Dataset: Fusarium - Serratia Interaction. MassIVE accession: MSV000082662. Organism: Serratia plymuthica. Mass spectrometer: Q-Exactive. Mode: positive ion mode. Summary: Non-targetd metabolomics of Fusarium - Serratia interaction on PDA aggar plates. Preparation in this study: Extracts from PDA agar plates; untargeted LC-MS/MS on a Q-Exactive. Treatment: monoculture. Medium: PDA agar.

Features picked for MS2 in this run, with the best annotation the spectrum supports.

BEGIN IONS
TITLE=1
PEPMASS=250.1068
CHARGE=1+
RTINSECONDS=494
204.102 100 C12H14NO2+ (loss of CH2O2)
250.107 94 precursor
162.091 28 C10H12NO+ (loss of C3H4O3)
144.081 13 C10H10N+ (loss of C3H6O4)
131.049 11 C9H7O+ (loss of C4H9NO3)
208.097 10 C11H14NO3+ (loss of C2H2O)
103.054 9 C8H7+ (loss of C5H9NO4)
186.092 7 C12H12NO+ (loss of CH2O2 + H2O)
107.049 6 C7H7O+ (loss of C6H9NO3)
101.047 3
119.073 3
102.055 2
105.070 2
206.118 2
134.096 2
174.092 2
226.953 2
91.054 2
190.086 2
133.065 2
117.952 1
END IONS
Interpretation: Composition C13H16NO4+; not identified further. Likely class: Carboxylic acids and derivatives. Estimated probability 1.00.

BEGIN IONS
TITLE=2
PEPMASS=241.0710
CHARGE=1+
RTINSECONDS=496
181.050 100 C9H9O4+ (loss of C2H4O2)
153.055 34 C8H9O3+ (loss of C3H4O3)
241.071 13 precursor
111.044 13 C6H7O2+ (loss of C5H6O4)
125.060 7 C7H9O2+ (loss of C4H4O4)
150.195 1
180.059 1
END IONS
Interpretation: Ion C11H13O6+, likely [M+H]+ of C11H12O6; structure open. Estimated probability 0.73.

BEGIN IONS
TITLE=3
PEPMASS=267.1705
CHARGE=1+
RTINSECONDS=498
120.081 100 C8H10N+ (loss of C6H13NO3)
121.065 96 C8H9O+ (loss of C6H14N2O2)
162.091 74 C10H12NO+ (loss of C4H11NO2)
180.102 54 C10H14NO2+ (loss of C4H9NO)
190.087 32 C11H12NO2+ (loss of C3H11NO)
222.113 31 C12H16NO3+ (loss of C2H7N)
93.070 3
249.094 3
193.849 2
80.971 2
END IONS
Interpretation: Composition C14H23N2O3+; not identified further. Likely class: Carboxylic acids and derivatives. Estimated probability 0.99.

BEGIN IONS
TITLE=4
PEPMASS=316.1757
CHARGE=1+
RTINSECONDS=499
172.061 100 C7H10NO4+ (loss of C8H16O2)
126.055 72 C6H8NO2+ (loss of C9H18O4)
198.112 71 C10H16NO3+ (loss of C5H10O3)
244.118 34 C11H18NO5+ (loss of C4H8O)
226.108 24 C11H16NO4+ (loss of C4H10O2)
316.175 17 precursor
125.060 14 C7H9O2+ (loss of C8H17NO4)
98.060 14 C5H8NO+
142.050 10 C6H8NO3+ (loss of C9H18O3)
171.029 7 C7H7O5+ (loss of C8H19NO)
111.044 7 C6H7O2+
299.076 3
86.097 2
239.057 2
130.050 2
298.163 2
169.029 2
270.129 2
203.024 1
END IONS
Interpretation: Composition C15H26NO6+; not identified further. Estimated probability 0.98.

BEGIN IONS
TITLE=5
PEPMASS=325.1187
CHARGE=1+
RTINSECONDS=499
325.118 100 precursor
275.081 18 C17H11N2O2+ (loss of CH6O2)
231.092 11 C16H11N2+ (loss of C2H6O4)
247.087 7 C16H11N2O+ (loss of C2H6O3)
265.097 6 C16H13N2O2+ (loss of C2H4O2)
307.107 4 C18H15N2O3+ (loss of H2O)
120.081 3 C8H10N+
251.081 2 C15H11N2O2+ (loss of C3H6O2)
248.094 2 C16H12N2O+•
166.086 1 C9H12NO2+ (loss of C9H5NO2)
249.102 1 C16H13N2O+ (loss of C2H4O3)
293.091 1 C17H13N2O3+ (loss of CH4O)
234.079 1
219.092 1
104.053 1
279.112 1
182.060 1
END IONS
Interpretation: Ion C18H17N2O4+, likely [M+H]+ of C18H16N2O4; structure open. Estimated probability 0.84.

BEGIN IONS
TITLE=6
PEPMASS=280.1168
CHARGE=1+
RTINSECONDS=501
120.081 100 C8H10N+ (loss of C6H8O5)
202.086 24 C12H12NO2+ (loss of C2H6O3)
220.097 13 C12H14NO3+ (loss of C2H4O2)
101.023 12 C4H5O3+ (loss of C10H13NO2)
180.102 11 C10H14NO2+ (loss of C4H4O3)
280.117 11 precursor
144.081 11
121.065 4 C8H9O+ (loss of C6H9NO4)
262.107 4
230.082 4
103.054 2 C8H7+ (loss of C6H11NO5)
248.093 2 C13H14NO4+ (loss of CH4O)
180.064 2
165.182 2
226.754 2
201.049 2
163.075 2 C10H11O2+ (loss of C4H7NO3)
END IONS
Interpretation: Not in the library, but it fragments like 3-hydroxypentanoyl phenylalanine (CCC(O)CC(=O)NC(Cc1ccccc1)C(=O)O) offset by +13.9793 = +O -H2. 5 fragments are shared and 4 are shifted. So [M+H]+ of C14H17NO5. Probably CH2 oxidized to a carbonyl; the site is not known. The formula is firmer than the structure.

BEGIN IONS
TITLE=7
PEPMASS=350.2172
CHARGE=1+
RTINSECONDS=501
113.060 100 C6H9O2+
273.134 36 C13H21O6+ (loss of C3H11NO)
143.070 34 C7H11O3+
241.107 23
255.123 20 C13H19O5+ (loss of C3H13NO2)
111.044 16 C6H7O2+
83.049 14 C5H7O+
129.054 12 C6H9O3+
101.060 5 C5H9O2+
95.049 5 C6H7O+
232.097 5
250.069 5
229.106 4
223.097 4
127.039 4
120.081 4
101.107 3
85.065 3
END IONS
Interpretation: Ion C16H32NO7+, likely [M+NH4]+ of C16H28O7; structure open. Estimated probability 0.98.

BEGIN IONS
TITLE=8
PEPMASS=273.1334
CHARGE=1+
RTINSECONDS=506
113.060 100 C6H9O2+ (loss of C7H12O4)
111.044 37 C6H7O2+ (loss of C7H14O4)
129.055 31 C6H9O3+ (loss of C7H12O3)
83.049 30 C5H7O+ (loss of C8H14O5)
143.070 20 C7H11O3+ (loss of C6H10O3)
85.065 15 C5H9O+ (loss of C8H12O5)
141.091 14 C8H13O2+ (loss of C5H8O4)
95.049 14 C6H7O+ (loss of C7H14O5)
86.096 11
101.060 11 C5H9O2+ (loss of C8H12O4)
205.083 8
127.039 7 C6H7O3+ (loss of C7H14O3)
201.112 6 C10H17O4+ (loss of C3H4O2)
183.102 6 C10H15O3+ (loss of C3H6O3)
99.044 5 C5H7O2+ (loss of C8H14O4)
132.102 5
177.091 5 C11H13O2+ (loss of C2H8O4)
97.065 3
127.075 3
255.122 2
195.101 2
208.955 2
115.075 2
241.107 2
131.070 2
125.060 2
81.070 1
256.950 1
END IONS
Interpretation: Formula C13H20O6 ([M+H]+), rings plus double bonds: 4. No structure assigned.

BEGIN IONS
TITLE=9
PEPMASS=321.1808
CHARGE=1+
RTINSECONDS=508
114.091 100 C6H12NO+
222.113 21 C12H16NO3+ (loss of C5H9NO)
86.096 15 C5H12N+
180.102 14 C10H14NO2+ (loss of C7H11NO2)
162.092 11 C10H12NO+ (loss of C7H13NO3)
120.080 10 C8H10N+
321.178 8 precursor
144.081 3
275.176 2
143.070 2
151.037 2
215.154 2
293.217 1
208.202 1
230.121 1
END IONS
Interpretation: Ion C17H25N2O4+, likely [M+H]+ of C17H24N2O4; structure open. Likely class: Carboxylic acids and derivatives. Estimated probability 0.73.

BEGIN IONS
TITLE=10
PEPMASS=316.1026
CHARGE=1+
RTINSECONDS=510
171.029 100 C7H7O5+ (loss of C6H11NO3)
299.076 59 C13H15O8+ (loss of NH3)
111.044 26 C6H7O2+
111.008 23 C5H3O3+
155.034 23 C7H7O4+ (loss of C6H11NO4)
198.112 23 C10H16NO3+ (loss of C3H2O5)
143.034 20 C6H7O4+ (loss of C7H11NO4)
239.055 18 C11H11O6+ (loss of C2H7NO2)
129.054 13 C6H9O3+ (loss of C7H9NO5)
281.066 13 C13H13O7+ (loss of H2O + NH3)
221.045 11 C11H9O5+ (loss of C2H9NO3)
179.034 8 C9H7O4+ (loss of C4H11NO4)
171.066 7 C8H11O4+ (loss of C5H7NO4)
270.112 6
129.018 5 C5H5O4+ (loss of C8H13NO4)
228.102 5
242.117 5
142.050 4
158.118 4
244.119 4 C11H18NO5+ (loss of C2O3)
203.033 4
127.039 3
86.096 3
83.013 3
99.044 2
139.003 2
211.060 2
153.055 2
END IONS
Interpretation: Composition C13H18NO8+; not identified further. Estimated probability 1.00.

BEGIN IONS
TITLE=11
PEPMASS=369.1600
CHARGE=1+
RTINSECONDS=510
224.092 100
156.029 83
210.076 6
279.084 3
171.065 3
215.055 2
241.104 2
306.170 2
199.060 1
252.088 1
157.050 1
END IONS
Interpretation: No annotation.

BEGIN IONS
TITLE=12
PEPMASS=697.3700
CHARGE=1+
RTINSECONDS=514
283.140 100
169.097 53 C8H13N2O2+
302.150 49 C16H20N3O3+
396.224 30 C18H30N5O5+
368.229 27
141.102 19 C7H13N2O+
87.055 10 C3H7N2O+
697.366 9 precursor
379.199 9
351.200 6
200.139 4
86.097 3
188.071 3
186.087 3
205.097 3
202.847 2
169.062 2
151.948 2
END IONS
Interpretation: Ion C34H49N8O8+, likely [M+H]+ of C34H48N8O8; structure open. Likely class: Polypeptides. Estimated probability 0.96.
Candidates for C34H48N8O8 [M+H]+, with the chance of each: CCC(C)C(NC(=O)C(CC(N)=O)NC(=O)C(C)NC(=O)C1CCCN1)C(=O)N1CCCC1C(=O)NC(Cc1c[nH]c2ccccc12)C(=O)O (in silico) 17%; other 83%

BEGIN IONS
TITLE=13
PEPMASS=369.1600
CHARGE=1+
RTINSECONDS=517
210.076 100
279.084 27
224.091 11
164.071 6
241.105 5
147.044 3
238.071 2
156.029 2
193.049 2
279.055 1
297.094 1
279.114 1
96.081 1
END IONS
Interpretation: No confident match or formula.

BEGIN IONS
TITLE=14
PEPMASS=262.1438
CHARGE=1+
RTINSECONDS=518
120.081 100 C8H10N+ (loss of C7H10O3)
162.091 41 C10H12NO+ (loss of C5H8O2)
262.144 33 precursor
216.102 18 C13H14NO2+ (loss of C2H6O)
166.086 12 C9H12NO2+ (loss of C6H8O)
132.081 12 C9H10N+ (loss of C6H10O3)
202.086 11 C12H12NO2+ (loss of C3H8O)
101.060 8 C5H9O2+ (loss of C10H11NO)
200.201 7
90.977 7
190.086 6 C11H12NO2+ (loss of C4H8O)
174.092 6 C11H12NO+ (loss of C4H8O2)
208.097 2
148.076 1
91.054 1
164.107 1
END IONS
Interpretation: Ion C15H20NO3+, likely [M+H]+ of C15H19NO3; structure open. Likely class: Carboxylic acids and derivatives. Estimated probability 0.90.

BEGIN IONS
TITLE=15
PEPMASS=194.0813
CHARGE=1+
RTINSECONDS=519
134.060 100 C8H8NO+ (loss of C2H4O2)
106.065 49 C7H8N+ (loss of C3H4O3)
108.044 44 C6H6NO+ (loss of C4H6O2)
135.044 31 C8H7O2+ (loss of C2H5NO)
166.086 16 C9H12NO2+ (loss of CO)
79.054 11 C6H7+ (loss of C4H5NO3)
194.081 3 precursor
107.049 2
138.055 2
105.057 2
80.050 1
152.071 1
END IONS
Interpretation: Composition C10H12NO3+; not identified further. Estimated probability 0.99.

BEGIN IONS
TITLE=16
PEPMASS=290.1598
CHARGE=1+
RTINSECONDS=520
113.060 100 C6H9O2+ (loss of C7H15NO4)
145.086 14 C7H13O3+ (loss of C6H11NO3)
85.065 13 C5H9O+
241.107 9 C12H17O5+ (loss of CH7NO)
273.133 4 C13H21O6+ (loss of NH3)
230.139 3
95.049 3
127.075 2
111.044 2
129.055 2
131.070 1
END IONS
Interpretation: Composition C13H24NO6+; not identified further. Estimated probability 1.00.

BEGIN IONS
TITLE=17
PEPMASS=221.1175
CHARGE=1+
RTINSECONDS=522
121.065 100 C8H9O+ (loss of C5H8O2)
90.977 61
103.054 32 C8H7+ (loss of C5H10O3)
221.117 28 precursor
175.038 5
189.074 4
79.054 4 C6H7+ (loss of C7H10O3)
131.049 4
147.043 4
143.929 3
79.973 3
119.050 3
171.963 3
END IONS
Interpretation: Composition C13H17O3+; not identified further. Estimated probability 0.99.
Candidates for C13H16O3 [M+H]+, with the chance of each: tert-butyl (4-ethenylphenyl) carbonate, C=Cc1ccc(OC(=O)OC(C)(C)C)cc1 12%; other 88%

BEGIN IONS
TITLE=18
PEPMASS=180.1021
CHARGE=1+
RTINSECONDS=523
112.039 100 C5H6NO2+ (loss of C5H8)
124.039 80 C6H6NO2+ (loss of C4H8)
97.991 33
116.002 30
180.102 24 precursor
96.044 17 C5H6NO+ (loss of C5H8O)
120.081 15 C8H10N+ (loss of C2H4O2)
152.107 14 C9H14NO+ (loss of CO)
138.055 12 C7H8NO2+ (loss of C3H6)
134.012 10
95.012 4
162.091 4
82.065 3
135.069 3
110.059 3
121.065 3
END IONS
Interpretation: Composition C10H14NO2+; not identified further. Possibly formed in the source. Estimated probability 0.99.

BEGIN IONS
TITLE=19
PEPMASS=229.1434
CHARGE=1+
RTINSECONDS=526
141.091 100 C8H13O2+ (loss of C4H8O2)
111.044 52 C6H7O2+ (loss of C6H14O2)
129.055 44 C6H9O3+ (loss of C6H12O)
101.060 35 C5H9O2+ (loss of C7H12O2)
157.086 32 C8H13O3+ (loss of C4H8O)
129.091 17 C7H13O2+ (loss of C5H8O2)
83.049 14 C5H7O+ (loss of C7H14O3)
183.102 12 C10H15O3+ (loss of C2H6O)
229.143 12 precursor
115.076 4 C6H11O2+ (loss of C6H10O2)
81.070 4 C6H9+ (loss of C6H12O4)
87.044 4
123.080 2
155.107 2
211.087 1
95.086 1
85.029 1
105.070 1
86.097 1
155.050 1
END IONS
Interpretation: Composition C12H21O4+; not identified further. Estimated probability 1.00.

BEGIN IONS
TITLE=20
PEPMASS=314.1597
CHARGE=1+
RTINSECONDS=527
157.086 100 C8H13O3+ (loss of C7H11NO3)
103.039 18 C4H7O3+
93.070 17 C7H9+
111.080 17 C7H11O+
212.165 16 C12H22NO2+ (loss of C3H2O4)
112.112 14 C7H14N+
95.086 11 C7H11+
101.060 10 C5H9O2+
240.160 9 C13H22NO3+ (loss of C2H2O3)
139.075 9 C8H11O2+ (loss of C7H13NO4)
85.029 7 C4H5O2+
196.097 6 C10H14NO3+ (loss of C5H10O3)
158.118 5 C8H16NO2+ (loss of C7H8O4)
286.165 3
83.086 3
171.089 2
268.154 2
129.091 2
97.065 1
86.096 1
110.096 1
314.162 1 precursor
242.103 1
121.065 1
91.054 1
END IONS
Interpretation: Composition C15H24NO6+; not identified further. Estimated probability 0.99.

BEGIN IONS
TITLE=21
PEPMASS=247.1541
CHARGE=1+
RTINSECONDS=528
129.055 100 C6H9O3+ (loss of C6H14O2)
141.091 92 C8H13O2+ (loss of C4H10O3)
157.086 57 C8H13O3+ (loss of C4H10O2)
111.044 53 C6H7O2+ (loss of C6H16O3)
183.102 28 C10H15O3+ (loss of C2H8O2)
229.144 26 C12H21O4+ (loss of H2O)
101.060 17 C5H9O2+ (loss of C7H14O3)
83.049 17 C5H7O+ (loss of C7H16O4)
129.091 14 C7H13O2+ (loss of C5H10O3)
115.075 7 C6H11O2+ (loss of C6H12O3)
81.070 4
87.044 4
110.068 2
123.081 2
109.065 1
155.107 1
217.097 1
79.055 1
END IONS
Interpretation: Ion C12H23O5+, likely [M+H]+ of C12H22O5; structure open. Likely class: Fatty Acyls. Estimated probability 0.99.

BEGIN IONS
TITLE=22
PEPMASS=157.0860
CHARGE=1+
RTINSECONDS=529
111.044 100 C6H7O2+ (loss of C2H6O)
129.055 91 C6H9O3+ (loss of C2H4)
83.049 40 C5H7O+ (loss of C3H6O2)
111.081 31 C7H11O+ (loss of CH2O2)
85.028 23 C4H5O2+ (loss of C4H8O)
157.086 22 precursor
93.070 18 C7H9+ (loss of CH2O2 + H2O)
125.023 10
115.964 10
105.073 10
87.044 10 C4H7O2+ (loss of C4H6O)
103.039 10 C4H7O3+ (loss of C4H6)
97.065 7 C6H9O+ (loss of C2H4O2)
95.085 5 C7H11+ (loss of CH2O3)
83.086 4 C6H11+ (loss of C2H2O3)
154.086 4
END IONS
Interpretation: Composition C8H13O3+; not identified further. Estimated probability 1.00. Possibly an in-source product of 19.
